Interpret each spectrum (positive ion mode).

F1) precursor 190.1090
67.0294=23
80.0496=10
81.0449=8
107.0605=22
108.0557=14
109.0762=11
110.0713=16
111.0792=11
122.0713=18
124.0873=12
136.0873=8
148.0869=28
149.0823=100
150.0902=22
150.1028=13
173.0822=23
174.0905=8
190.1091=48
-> The ion is C9H12N5+. It comes off at 437 s.
Assigned peaks: m/z 67.0294 C3H3N2+ loss of C6H9N3; m/z 80.0496 C5H6N+ loss of C4H6N4; m/z 81.0449 C4H5N2+ loss of C5H7N3; m/z 107.0605 C6H7N2+ loss of C3H5N3; m/z 108.0557 C5H6N3+ loss of C4H6N2; m/z 109.0762 C6H9N2+ loss of C3H3N3; m/z 110.0713 C5H8N3+ loss of C4H4N2; m/z 122.0713 C6H8N3+ loss of C3H4N2; m/z 124.0873 C6H10N3+ loss of C3H2N2; m/z 136.0873 C7H10N3+ loss of C2H2N2; m/z 148.0869 C8H10N3+ loss of CH2N2; m/z 149.0823 C7H9N4+ loss of C2H3N; m/z 150.0902 C7H10N4+•; m/z 150.1028 C8H12N3+ loss of CN2; m/z 173.0822 C9H9N4+ loss of NH3; m/z 190.1091 C9H12N5+ precursor

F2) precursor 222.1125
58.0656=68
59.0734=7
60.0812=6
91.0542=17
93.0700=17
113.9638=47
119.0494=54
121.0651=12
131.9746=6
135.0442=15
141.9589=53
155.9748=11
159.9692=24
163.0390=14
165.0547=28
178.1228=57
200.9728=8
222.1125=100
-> The ion is C12H16NO3+. It comes off at 336 s.
Assigned peaks: m/z 58.0656 C3H8N+ loss of C9H8O3; m/z 60.0812 C3H10N+ loss of C9H6O3; m/z 91.0542 C7H7+ loss of C5H9NO3; m/z 93.0700 C7H9+ loss of C5H7NO3; m/z 119.0494 C8H7O+ loss of C4H9NO2; m/z 121.0651 C8H9O+ loss of C4H7NO2; m/z 135.0442 C8H7O2+ loss of C4H9NO; m/z 163.0390 C9H7O3+ loss of C3H9N; m/z 165.0547 C9H9O3+ loss of C3H7N; m/z 178.1228 C11H16NO+ loss of CO2; m/z 222.1125 C12H16NO3+ precursor

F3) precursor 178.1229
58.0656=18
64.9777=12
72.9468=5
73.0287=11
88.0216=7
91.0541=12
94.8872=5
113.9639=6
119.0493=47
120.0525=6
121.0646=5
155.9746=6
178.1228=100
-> The ion is C11H16NO+. It comes off at 333 s.
Ranked candidates for C11H16NO [M]+: trimethyl(phenacyl)azanium, C[N+](C)(C)CC(=O)c1ccccc1: 0.30; (2-formylphenyl)methyl-trimethylazanium, C[N+](C)(C)Cc1ccccc1C=O: 0.23; (3-formylphenyl)methyl-trimethylazanium, C[N+](C)(C)Cc1cccc(C=O)c1: 0.08; (4-formylphenyl)methyl-trimethylazanium, C[N+](C)(C)Cc1ccc(C=O)cc1: 0.05; something else: 0.34
Assigned peaks: m/z 58.0656 C3H8N+ loss of C8H8O; m/z 91.0541 C7H7+ loss of C4H9NO; m/z 119.0493 C8H7O+ loss of C3H9N; m/z 121.0646 C8H9O+ loss of C3H7N; m/z 178.1228 C11H16NO+ precursor

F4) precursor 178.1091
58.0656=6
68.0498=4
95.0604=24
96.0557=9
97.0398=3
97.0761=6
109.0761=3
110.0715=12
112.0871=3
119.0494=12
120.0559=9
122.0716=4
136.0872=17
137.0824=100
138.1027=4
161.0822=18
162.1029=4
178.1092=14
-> The ion is C8H12N5+. It comes off at 431 s.
Assigned peaks: m/z 58.0656 C3H8N+ loss of C5H4N4; m/z 95.0604 C5H7N2+ loss of C3H5N3; m/z 96.0557 C4H6N3+ loss of C4H6N2; m/z 97.0761 C5H9N2+ loss of C3H3N3; m/z 110.0715 C5H8N3+ loss of C3H4N2; m/z 120.0559 C6H6N3+ loss of C2H6N2; m/z 136.0872 C7H10N3+ loss of CH2N2; m/z 137.0824 C6H9N4+ loss of C2H3N; m/z 161.0822 C8H9N4+ loss of NH3; m/z 178.1092 C8H12N5+ precursor

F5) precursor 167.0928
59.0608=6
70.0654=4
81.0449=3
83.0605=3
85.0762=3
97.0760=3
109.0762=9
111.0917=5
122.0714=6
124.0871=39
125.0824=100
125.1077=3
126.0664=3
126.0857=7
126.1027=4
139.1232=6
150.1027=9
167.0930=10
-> The ion is C7H11N4O+. Likely class: Organonitrogen compounds. It comes off at 446 s.
Assigned peaks: m/z 59.0608 C2H7N2+ loss of C5H4N2O; m/z 109.0762 C6H9N2+ loss of CH2N2O; m/z 111.0917 C6H11N2+ loss of CN2O; m/z 122.0714 C6H8N3+ loss of CH3NO; m/z 124.0871 C6H10N3+ loss of HNCO; m/z 125.0824 C5H9N4+ loss of C2H2O; m/z 167.0930 C7H11N4O+ precursor

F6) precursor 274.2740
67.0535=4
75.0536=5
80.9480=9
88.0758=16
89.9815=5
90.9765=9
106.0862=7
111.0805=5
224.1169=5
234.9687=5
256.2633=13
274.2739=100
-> The ion is C16H36NO2+. It comes off at 381 s.
Assigned peaks: m/z 67.0535 C5H7+; m/z 111.0805 C7H11O+ loss of C9H25NO; m/z 256.2633 C16H34NO+ loss of H2O; m/z 274.2739 C16H36NO2+ precursor

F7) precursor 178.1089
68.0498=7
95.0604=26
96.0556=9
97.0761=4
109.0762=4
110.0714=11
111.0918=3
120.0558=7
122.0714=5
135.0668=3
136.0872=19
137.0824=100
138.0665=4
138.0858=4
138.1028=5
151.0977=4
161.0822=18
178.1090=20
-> The ion is C8H12N5+. It comes off at 445 s.
Assigned peaks: m/z 68.0498 C4H6N+ loss of C4H6N4; m/z 95.0604 C5H7N2+ loss of C3H5N3; m/z 96.0556 C4H6N3+ loss of C4H6N2; m/z 97.0761 C5H9N2+ loss of C3H3N3; m/z 110.0714 C5H8N3+ loss of C3H4N2; m/z 120.0558 C6H6N3+ loss of C2H6N2; m/z 122.0714 C6H8N3+ loss of C2H4N2; m/z 136.0872 C7H10N3+ loss of CH2N2; m/z 137.0824 C6H9N4+ loss of C2H3N; m/z 138.1028 C7H12N3+ loss of CN2; m/z 161.0822 C8H9N4+ loss of NH3; m/z 178.1090 C8H12N5+ precursor

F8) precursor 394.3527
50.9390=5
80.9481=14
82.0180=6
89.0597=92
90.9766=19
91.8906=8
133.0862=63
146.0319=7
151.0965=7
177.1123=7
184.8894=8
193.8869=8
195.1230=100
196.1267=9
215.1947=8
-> Ion C21H48NO5+, likely [M+NH4]+ of C21H44O5; structure open. It comes off at 398 s.
Ranked candidates for C21H44O5 [M+NH4]+: 2-[2-[2-(2-tridecoxyethoxy)ethoxy]ethoxy]ethanol, CCCCCCCCCCCCCOCCOCCOCCOCCO: 0.13; 2-[2-[2-(2-tridecan-7-yloxyethoxy)ethoxy]ethoxy]ethanol, CCCCCCC(CCCCCC)OCCOCCOCCOCCO: 0.06; CCCCCCCCCCCC(C)OCCOCCOCCOCCO (in silico): 0.04; something else: 0.77
Assigned peaks: m/z 151.0965 C6H15O4+; m/z 195.1230 C8H19O5+ loss of C13H29N

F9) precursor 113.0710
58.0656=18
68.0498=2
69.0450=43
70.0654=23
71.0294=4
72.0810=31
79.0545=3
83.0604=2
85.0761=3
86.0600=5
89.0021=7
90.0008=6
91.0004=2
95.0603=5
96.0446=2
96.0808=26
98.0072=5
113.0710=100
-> Ion C5H9N2O+, likely [M+H]+ of C5H8N2O; structure open. It comes off at 405 s.
Ranked candidates for C5H8N2O [M+H]+: morpholine-4-carbonitrile, N#CN1CCOCC1: 0.46; OCCn1ccnc1: 0.08; 2,3,7,7a-tetrahydroimidazo[5,1-b][1,3]oxazole, C1=NCC2OCCN12: 0.03; something else: 0.43
Assigned peaks: m/z 58.0656 C3H8N+ loss of C2HNO; m/z 68.0498 C4H6N+ loss of CH3NO; m/z 69.0450 C3H5N2+ loss of C2H4O; m/z 70.0654 C4H8N+ loss of HNCO; m/z 83.0604 C4H7N2+ loss of CH2O; m/z 85.0761 C4H9N2+ loss of CO; m/z 86.0600 C4H8NO+ loss of HCN; m/z 95.0603 C5H7N2+ loss of H2O; m/z 96.0446 C5H6NO+ loss of NH3; m/z 113.0710 C5H9N2O+ precursor

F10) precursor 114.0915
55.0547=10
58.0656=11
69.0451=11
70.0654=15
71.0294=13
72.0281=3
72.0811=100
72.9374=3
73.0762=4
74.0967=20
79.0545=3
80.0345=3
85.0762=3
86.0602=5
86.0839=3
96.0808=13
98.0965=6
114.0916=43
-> The ion is C6H12NO+. It comes off at 361 s.
Assigned peaks: m/z 55.0547 C4H7+ loss of C2H5NO; m/z 58.0656 C3H8N+ loss of C3H4O; m/z 70.0654 C4H8N+ loss of C2H4O; m/z 72.0811 C4H10N+ loss of C2H2O; m/z 86.0602 C4H8NO+ loss of C2H4; m/z 96.0808 C6H10N+ loss of H2O; m/z 114.0916 C6H12NO+ precursor

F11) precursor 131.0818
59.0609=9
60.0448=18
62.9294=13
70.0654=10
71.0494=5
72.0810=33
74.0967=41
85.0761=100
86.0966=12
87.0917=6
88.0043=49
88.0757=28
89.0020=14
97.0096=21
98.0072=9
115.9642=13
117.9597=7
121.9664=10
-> Ion C5H11N2O2+, likely [M+H]+ of C5H10N2O2; structure open. It comes off at 439 s.
Assigned peaks: m/z 59.0609 C2H7N2+ loss of C3H4O2; m/z 60.0448 C2H6NO+ loss of C3H5NO; m/z 70.0654 C4H8N+ loss of CH3NO2; m/z 71.0494 C4H7O+ loss of CH4N2O; m/z 72.0810 C4H10N+ loss of CHNO2; m/z 85.0761 C4H9N2+ loss of CH2O2; m/z 87.0917 C4H11N2+ loss of CO2; m/z 88.0757 C4H10NO+ loss of HNCO

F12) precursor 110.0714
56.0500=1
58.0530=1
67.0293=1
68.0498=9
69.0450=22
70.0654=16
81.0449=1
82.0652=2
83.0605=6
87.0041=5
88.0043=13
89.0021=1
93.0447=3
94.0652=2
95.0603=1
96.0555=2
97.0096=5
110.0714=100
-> The ion is C5H8N3+. It comes off at 426 s.
Assigned peaks: m/z 56.0500 C3H6N+ loss of C2H2N2; m/z 68.0498 C4H6N+ loss of CH2N2; m/z 69.0450 C3H5N2+ loss of C2H3N; m/z 70.0654 C4H8N+ loss of CN2; m/z 81.0449 C4H5N2+ loss of CH3N; m/z 83.0605 C4H7N2+ loss of HCN; m/z 93.0447 C5H5N2+ loss of NH3; m/z 96.0555 C4H6N3+ loss of CH2; m/z 110.0714 C5H8N3+ precursor

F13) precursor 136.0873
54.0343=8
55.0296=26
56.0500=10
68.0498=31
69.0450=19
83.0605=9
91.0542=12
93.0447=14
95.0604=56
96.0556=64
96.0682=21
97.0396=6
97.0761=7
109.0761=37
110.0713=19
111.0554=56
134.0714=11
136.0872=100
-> The ion is C7H10N3+. It comes off at 429 s.
Assigned peaks: m/z 54.0343 C3H4N+ loss of C4H6N2; m/z 55.0296 C2H3N2+ loss of C5H7N; m/z 56.0500 C3H6N+ loss of C4H4N2; m/z 68.0498 C4H6N+ loss of C3H4N2; m/z 69.0450 C3H5N2+ loss of C4H5N; m/z 83.0605 C4H7N2+ loss of C3H3N; m/z 93.0447 C5H5N2+ loss of C2H5N; m/z 95.0604 C5H7N2+ loss of C2H3N; m/z 96.0556 C4H6N3+ loss of C3H4; m/z 97.0761 C5H9N2+ loss of C2HN; m/z 109.0761 C6H9N2+ loss of HCN; m/z 110.0713 C5H8N3+ loss of C2H2; m/z 136.0872 C7H10N3+ precursor

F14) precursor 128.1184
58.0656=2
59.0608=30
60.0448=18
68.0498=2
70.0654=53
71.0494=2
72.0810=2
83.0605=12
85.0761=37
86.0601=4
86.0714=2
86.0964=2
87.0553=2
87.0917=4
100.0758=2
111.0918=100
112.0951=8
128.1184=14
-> The ion is C6H14N3+. It comes off at 427 s.
Ranked candidates for C6H13N3 [M+H]+: 2-(2-methyl-4,5-dihydroimidazol-1-yl)ethanamine, CC1=NCCN1CCN: 0.10; something else: 0.90
Assigned peaks: m/z 59.0608 C2H7N2+ loss of C4H7N; m/z 70.0654 C4H8N+ loss of C2H6N2; m/z 83.0605 C4H7N2+ loss of C2H7N; m/z 85.0761 C4H9N2+ loss of C2H5N; m/z 87.0917 C4H11N2+ loss of C2H3N; m/z 111.0918 C6H11N2+ loss of NH3; m/z 128.1184 C6H14N3+ precursor

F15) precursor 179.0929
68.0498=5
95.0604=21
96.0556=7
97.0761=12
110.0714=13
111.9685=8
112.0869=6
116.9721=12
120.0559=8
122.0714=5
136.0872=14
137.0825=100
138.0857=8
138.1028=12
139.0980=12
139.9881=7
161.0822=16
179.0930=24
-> The ion is C8H11N4O+. It comes off at 437 s.
Assigned peaks: m/z 68.0498 C4H6N+ loss of C4H5N3O; m/z 95.0604 C5H7N2+ loss of C3H4N2O; m/z 96.0556 C4H6N3+ loss of C4H5NO; m/z 97.0761 C5H9N2+ loss of C3H2N2O; m/z 110.0714 C5H8N3+ loss of C3H3NO; m/z 112.0869 C5H10N3+ loss of C3HNO; m/z 120.0559 C6H6N3+ loss of C2H5NO; m/z 122.0714 C6H8N3+ loss of C2H3NO; m/z 136.0872 C7H10N3+ loss of HNCO; m/z 137.0825 C6H9N4+ loss of C2H2O; m/z 161.0822 C8H9N4+ loss of H2O; m/z 179.0930 C8H11N4O+ precursor

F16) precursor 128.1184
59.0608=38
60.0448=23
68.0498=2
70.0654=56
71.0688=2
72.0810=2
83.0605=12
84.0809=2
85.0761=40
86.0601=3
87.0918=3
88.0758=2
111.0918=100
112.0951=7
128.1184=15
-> The ion is C6H14N3+. It comes off at 437 s.
Ranked candidates for C6H13N3 [M+H]+: 2-(2-methyl-4,5-dihydroimidazol-1-yl)ethanamine, CC1=NCCN1CCN: 0.10; something else: 0.90
Assigned peaks: m/z 59.0608 C2H7N2+ loss of C4H7N; m/z 70.0654 C4H8N+ loss of C2H6N2; m/z 83.0605 C4H7N2+ loss of C2H7N; m/z 85.0761 C4H9N2+ loss of C2H5N; m/z 111.0918 C6H11N2+ loss of NH3; m/z 128.1184 C6H14N3+ precursor

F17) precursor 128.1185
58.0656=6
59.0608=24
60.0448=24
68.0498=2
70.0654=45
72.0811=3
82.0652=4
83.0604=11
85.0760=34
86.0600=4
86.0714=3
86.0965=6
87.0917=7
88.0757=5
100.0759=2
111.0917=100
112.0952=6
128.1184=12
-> The ion is C6H14N3+. It comes off at 416 s.
Ranked candidates for C6H13N3 [M+H]+: 2-(2-methyl-4,5-dihydroimidazol-1-yl)ethanamine, CC1=NCCN1CCN: 0.10; something else: 0.90
Assigned peaks: m/z 58.0656 C3H8N+ loss of C3H6N2; m/z 59.0608 C2H7N2+ loss of C4H7N; m/z 70.0654 C4H8N+ loss of C2H6N2; m/z 82.0652 C5H8N+ loss of CH6N2; m/z 83.0604 C4H7N2+ loss of C2H7N; m/z 85.0760 C4H9N2+ loss of C2H5N; m/z 86.0965 C5H12N+ loss of CH2N2; m/z 87.0917 C4H11N2+ loss of C2H3N; m/z 111.0917 C6H11N2+ loss of NH3; m/z 128.1184 C6H14N3+ precursor

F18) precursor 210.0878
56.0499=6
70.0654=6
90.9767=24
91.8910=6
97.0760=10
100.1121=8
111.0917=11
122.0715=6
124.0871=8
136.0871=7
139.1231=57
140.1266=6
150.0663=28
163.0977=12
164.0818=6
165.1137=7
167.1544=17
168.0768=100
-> The ion is C9H12N3O3+. It comes off at 442 s.
Assigned peaks: m/z 56.0499 C3H6N+ loss of C6H6N2O3; m/z 70.0654 C4H8N+ loss of C5H4N2O3; m/z 97.0760 C5H9N2+ loss of C4H3NO3; m/z 111.0917 C6H11N2+ loss of C3HNO3; m/z 122.0715 C6H8N3+ loss of C3H4O3; m/z 124.0871 C6H10N3+ loss of C3H2O3; m/z 136.0871 C7H10N3+ loss of C2H2O3; m/z 150.0663 C7H8N3O+ loss of C2H4O2; m/z 164.0818 C8H10N3O+ loss of CH2O2; m/z 168.0768 C7H10N3O2+ loss of C2H2O

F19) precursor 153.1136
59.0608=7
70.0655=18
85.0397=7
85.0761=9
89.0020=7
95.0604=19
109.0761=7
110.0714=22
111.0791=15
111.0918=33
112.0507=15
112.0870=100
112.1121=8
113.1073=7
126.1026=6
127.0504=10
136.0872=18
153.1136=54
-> The ion is C7H13N4+. It comes off at 423 s.
Assigned peaks: m/z 59.0608 C2H7N2+ loss of C5H6N2; m/z 70.0655 C4H8N+ loss of C3H5N3; m/z 85.0761 C4H9N2+ loss of C3H4N2; m/z 95.0604 C5H7N2+ loss of C2H6N2; m/z 109.0761 C6H9N2+ loss of CH4N2; m/z 110.0714 C5H8N3+ loss of C2H5N; m/z 111.0918 C6H11N2+ loss of CH2N2; m/z 112.0870 C5H10N3+ loss of C2H3N; m/z 113.1073 C6H13N2+ loss of CN2; m/z 126.1026 C6H12N3+ loss of HCN; m/z 136.0872 C7H10N3+ loss of NH3; m/z 153.1136 C7H13N4+ precursor

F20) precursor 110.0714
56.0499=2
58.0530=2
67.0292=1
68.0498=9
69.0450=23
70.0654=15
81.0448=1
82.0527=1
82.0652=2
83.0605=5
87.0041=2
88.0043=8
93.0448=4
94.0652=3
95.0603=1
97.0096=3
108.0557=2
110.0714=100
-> The ion is C5H8N3+. It comes off at 437 s.
Assigned peaks: m/z 56.0499 C3H6N+ loss of C2H2N2; m/z 67.0292 C3H3N2+ loss of C2H5N; m/z 68.0498 C4H6N+ loss of CH2N2; m/z 69.0450 C3H5N2+ loss of C2H3N; m/z 70.0654 C4H8N+ loss of CN2; m/z 81.0448 C4H5N2+ loss of CH3N; m/z 83.0605 C4H7N2+ loss of HCN; m/z 93.0448 C5H5N2+ loss of NH3

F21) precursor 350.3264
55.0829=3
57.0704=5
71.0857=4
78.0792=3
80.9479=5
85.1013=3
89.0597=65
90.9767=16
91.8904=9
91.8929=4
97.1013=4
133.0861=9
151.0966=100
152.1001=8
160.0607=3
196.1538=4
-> Ion C19H44NO4+, likely [M+NH4]+ of C19H40O4; structure open. Likely class: Organooxygen compounds. It comes off at 389 s.
Ranked candidates for C19H40O4 [M+NH4]+: 2-[2-(2-tridecoxyethoxy)ethoxy]ethanol, CCCCCCCCCCCCCOCCOCCOCCO: 0.50; 2-[2-(2-tridecan-2-yloxyethoxy)ethoxy]ethanol, CCCCCCCCCCCC(C)OCCOCCOCCO: 0.09; something else: 0.41
Assigned peaks: m/z 57.0704 C4H9+; m/z 97.1013 C7H13+; m/z 151.0966 C6H15O4+ loss of C13H29N

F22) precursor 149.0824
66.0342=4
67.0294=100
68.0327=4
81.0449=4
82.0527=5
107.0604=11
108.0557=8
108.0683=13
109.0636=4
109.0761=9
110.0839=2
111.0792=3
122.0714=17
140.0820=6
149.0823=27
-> The ion is C7H9N4+. It comes off at 442 s.
Assigned peaks: m/z 67.0294 C3H3N2+ loss of C4H6N2; m/z 107.0604 C6H7N2+ loss of CH2N2; m/z 108.0557 C5H6N3+ loss of C2H3N; m/z 108.0683 C6H8N2+•; m/z 109.0761 C6H9N2+ loss of CN2; m/z 122.0714 C6H8N3+ loss of HCN; m/z 149.0823 C7H9N4+ precursor

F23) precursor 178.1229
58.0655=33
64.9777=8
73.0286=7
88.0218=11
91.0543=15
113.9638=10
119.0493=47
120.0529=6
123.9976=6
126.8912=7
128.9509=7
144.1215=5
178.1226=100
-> The ion is C11H16NO+. It comes off at 352 s.
Ranked candidates for C11H16NO [M]+: trimethyl(phenacyl)azanium, C[N+](C)(C)CC(=O)c1ccccc1: 0.30; (2-formylphenyl)methyl-trimethylazanium, C[N+](C)(C)Cc1ccccc1C=O: 0.23; (3-formylphenyl)methyl-trimethylazanium, C[N+](C)(C)Cc1cccc(C=O)c1: 0.08; (4-formylphenyl)methyl-trimethylazanium, C[N+](C)(C)Cc1ccc(C=O)cc1: 0.05; something else: 0.34
Assigned peaks: m/z 58.0655 C3H8N+ loss of C8H8O; m/z 91.0543 C7H7+ loss of C4H9NO; m/z 119.0493 C8H7O+ loss of C3H9N; m/z 178.1226 C11H16NO+ precursor

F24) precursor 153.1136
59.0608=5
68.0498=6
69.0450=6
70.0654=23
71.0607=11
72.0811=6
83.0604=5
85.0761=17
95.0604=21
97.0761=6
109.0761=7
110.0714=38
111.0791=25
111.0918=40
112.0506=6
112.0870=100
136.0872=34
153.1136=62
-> The ion is C7H13N4+. It comes off at 444 s.
Assigned peaks: m/z 59.0608 C2H7N2+ loss of C5H6N2; m/z 68.0498 C4H6N+ loss of C3H7N3; m/z 69.0450 C3H5N2+ loss of C4H8N2; m/z 70.0654 C4H8N+ loss of C3H5N3; m/z 71.0607 C3H7N2+ loss of C4H6N2; m/z 72.0811 C4H10N+ loss of C3H3N3; m/z 83.0604 C4H7N2+ loss of C3H6N2; m/z 85.0761 C4H9N2+ loss of C3H4N2; m/z 95.0604 C5H7N2+ loss of C2H6N2; m/z 97.0761 C5H9N2+ loss of C2H4N2; m/z 109.0761 C6H9N2+ loss of CH4N2; m/z 110.0714 C5H8N3+ loss of C2H5N; m/z 111.0918 C6H11N2+ loss of CH2N2; m/z 112.0870 C5H10N3+ loss of C2H3N; m/z 136.0872 C7H10N3+ loss of NH3; m/z 153.1136 C7H13N4+ precursor

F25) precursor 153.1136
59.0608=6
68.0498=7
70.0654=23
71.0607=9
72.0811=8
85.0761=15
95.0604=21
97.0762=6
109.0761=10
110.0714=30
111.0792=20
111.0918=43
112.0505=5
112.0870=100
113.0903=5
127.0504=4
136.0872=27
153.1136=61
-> The ion is C7H13N4+. It comes off at 433 s.
Assigned peaks: m/z 59.0608 C2H7N2+ loss of C5H6N2; m/z 68.0498 C4H6N+ loss of C3H7N3; m/z 70.0654 C4H8N+ loss of C3H5N3; m/z 71.0607 C3H7N2+ loss of C4H6N2; m/z 72.0811 C4H10N+ loss of C3H3N3; m/z 85.0761 C4H9N2+ loss of C3H4N2; m/z 95.0604 C5H7N2+ loss of C2H6N2; m/z 97.0762 C5H9N2+ loss of C2H4N2; m/z 109.0761 C6H9N2+ loss of CH4N2; m/z 110.0714 C5H8N3+ loss of C2H5N; m/z 111.0918 C6H11N2+ loss of CH2N2; m/z 112.0870 C5H10N3+ loss of C2H3N; m/z 136.0872 C7H10N3+ loss of NH3; m/z 153.1136 C7H13N4+ precursor

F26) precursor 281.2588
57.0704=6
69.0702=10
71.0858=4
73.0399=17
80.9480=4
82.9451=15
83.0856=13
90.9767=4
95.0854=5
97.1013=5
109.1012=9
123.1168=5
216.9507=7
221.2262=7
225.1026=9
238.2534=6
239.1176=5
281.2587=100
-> The ion is C17H33N2O+. Another ion of the same compound would help confirm this. It comes off at 337 s.
Assigned peaks: m/z 57.0704 C4H9+; m/z 69.0702 C5H9+; m/z 71.0858 C5H11+; m/z 73.0399 C2H5N2O+; m/z 83.0856 C6H11+ loss of C11H22N2O; m/z 95.0854 C7H11+ loss of C10H22N2O; m/z 97.1013 C7H13+ loss of C10H20N2O; m/z 109.1012 C8H13+ loss of C9H20N2O; m/z 123.1168 C9H15+ loss of C8H18N2O; m/z 221.2262 C16H29+ loss of CH4N2O; m/z 238.2534 C16H32N+ loss of HNCO; m/z 281.2587 C17H33N2O+ precursor

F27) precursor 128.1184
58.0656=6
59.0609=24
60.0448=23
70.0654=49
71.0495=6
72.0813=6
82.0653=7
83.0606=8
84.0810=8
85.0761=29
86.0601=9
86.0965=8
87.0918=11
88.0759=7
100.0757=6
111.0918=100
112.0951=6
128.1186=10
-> The ion is C6H14N3+. It comes off at 405 s.
Ranked candidates for C6H13N3 [M+H]+: 2-(2-methyl-4,5-dihydroimidazol-1-yl)ethanamine, CC1=NCCN1CCN: 0.10; something else: 0.90
Assigned peaks: m/z 58.0656 C3H8N+ loss of C3H6N2; m/z 59.0609 C2H7N2+ loss of C4H7N; m/z 70.0654 C4H8N+ loss of C2H6N2; m/z 72.0813 C4H10N+ loss of C2H4N2; m/z 82.0653 C5H8N+ loss of CH6N2; m/z 83.0606 C4H7N2+ loss of C2H7N; m/z 84.0810 C5H10N+ loss of CH4N2; m/z 85.0761 C4H9N2+ loss of C2H5N; m/z 86.0965 C5H12N+ loss of CH2N2; m/z 87.0918 C4H11N2+ loss of C2H3N; m/z 111.0918 C6H11N2+ loss of NH3; m/z 128.1186 C6H14N3+ precursor

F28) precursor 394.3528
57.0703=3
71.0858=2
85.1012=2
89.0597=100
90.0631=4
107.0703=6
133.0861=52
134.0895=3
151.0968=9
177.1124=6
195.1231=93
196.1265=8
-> Ion C21H48NO5+, likely [M+NH4]+ of C21H44O5; structure open. Likely class: Organooxygen compounds. It comes off at 378 s.
Ranked candidates for C21H44O5 [M+NH4]+: 2-[2-[2-(2-tridecoxyethoxy)ethoxy]ethoxy]ethanol, CCCCCCCCCCCCCOCCOCCOCCOCCO: 0.13; 2-[2-[2-(2-tridecan-7-yloxyethoxy)ethoxy]ethoxy]ethanol, CCCCCCC(CCCCCC)OCCOCCOCCOCCO: 0.06; CCCCCCCCCCCC(C)OCCOCCOCCOCCO (in silico): 0.04; something else: 0.77
Assigned peaks: m/z 107.0703 C4H11O3+; m/z 151.0968 C6H15O4+; m/z 195.1231 C8H19O5+ loss of C13H29N

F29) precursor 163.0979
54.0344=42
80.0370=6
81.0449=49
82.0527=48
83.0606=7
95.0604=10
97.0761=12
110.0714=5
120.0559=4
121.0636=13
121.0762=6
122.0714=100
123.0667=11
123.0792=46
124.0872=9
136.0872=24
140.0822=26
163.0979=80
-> The ion is C8H11N4+. It comes off at 441 s.
Assigned peaks: m/z 54.0344 C3H4N+ loss of C5H7N3; m/z 81.0449 C4H5N2+ loss of C4H6N2; m/z 83.0606 C4H7N2+ loss of C4H4N2; m/z 95.0604 C5H7N2+ loss of C3H4N2; m/z 97.0761 C5H9N2+ loss of C3H2N2; m/z 110.0714 C5H8N3+ loss of C3H3N; m/z 120.0559 C6H6N3+ loss of C2H5N; m/z 121.0636 C6H7N3+•; m/z 121.0762 C7H9N2+ loss of CH2N2; m/z 122.0714 C6H8N3+ loss of C2H3N; m/z 123.0667 C5H7N4+ loss of C3H4; m/z 123.0792 C6H9N3+•; m/z 124.0872 C6H10N3+ loss of C2HN; m/z 136.0872 C7H10N3+ loss of HCN; m/z 163.0979 C8H11N4+ precursor

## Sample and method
Sample origin: Homo sapiens
Mass spectrometer: Q Exactive
Material: serum
Study: U19 T1000 Serum Untargeted Metabolomics
Accession: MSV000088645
